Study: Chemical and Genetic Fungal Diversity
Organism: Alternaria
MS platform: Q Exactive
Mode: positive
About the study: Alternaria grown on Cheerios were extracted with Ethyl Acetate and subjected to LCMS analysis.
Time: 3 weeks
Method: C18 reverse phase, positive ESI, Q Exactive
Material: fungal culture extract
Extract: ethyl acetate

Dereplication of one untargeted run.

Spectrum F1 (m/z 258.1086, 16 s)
above 50% of base peak: 95.060 [C5H7N2+] / 136.087 [C7H10N3+] / 141.066 [C6H9N2O2+] / 196.108 [C9H14N3O2+ (CH2O3 lost)]
20-50%: 109.040 [C5H5N2O+] / 164.082 [C8H10N3O+ (C2H6O4 lost)] / 240.098 [C10H14N3O4+ (H2O lost)] / 258.108 [C10H16N3O5+ precursor]
5-20%: 152.082 [C7H10N3O+] / 153.066 [C7H9N2O2+] / 168.077 [C7H10N3O2+ (C3H6O3 lost)] / 180.077 [C8H10N3O2+ (C2H6O3 lost)] / 194.092 [C9H12N3O2+ (CH2O2 + H2O lost)] / 198.087 [C8H12N3O3+ (C2H4O2 lost)]
What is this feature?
Likely formula C10H15N3O5 ([M+H]+, ion C10H16N3O5+).

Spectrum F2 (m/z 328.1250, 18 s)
above 50% of base peak: 328.125 [C12H18N5O6+ precursor]
5-20%: 136.062 [C5H6N5+] / 310.115 [C12H16N5O5+ (H2O lost)]
below 5%: 69.034 [C4H5O+] / 85.028 [C4H5O2+] / 97.029 [C5H5O2+] / 137.046 [C5H5N4O+] / 146.092 [C5H12N3O2+] / 178.072 [C7H8N5O+] / 208.083 [C8H10N5O2+] / 238.094 [C9H12N5O3+ (C3H6O3 lost)] / 250.093 [C10H12N5O3+ (C2H6O3 lost)] / 268.104 [C10H14N5O4+ (C2H4O2 lost)] / 292.106
Annotation?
Likely formula C12H17N5O6 ([M+H]+, ion C12H18N5O6+).
Possible structures for C12H17N5O6 [M+H]+ (probability): Nc1ncnc2c1ncn2C1OC(CO)C(O)C(O)C(O)C1O (31%); something else (69%)

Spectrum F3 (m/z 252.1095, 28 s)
above 50% of base peak: 136.062 [C5H6N5+]
5-20%: 120.081 [C8H10N+] / 126.055 [C6H8NO2+] / 208.133
below 5%: 117.055 [C5H9O3+] / 171.102 / 182.081
Annotation?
Likely formula C10H13N5O3 ([M+H]+, ion C10H14N5O3+).
Possible structures for C10H13N5O3 [M+H]+ (probability): cordycepin, Nc1ncnc2c1ncn2C1OC(CO)CC1O (30%); Deoxyadenosine, Nc1ncnc2c1ncn2C1CC(O)C(CO)O1 (6%); 5'-deoxyadenosine, CC1OC(n2cnc3c(N)ncnc32)C(O)C1O (4%); something else (60%)
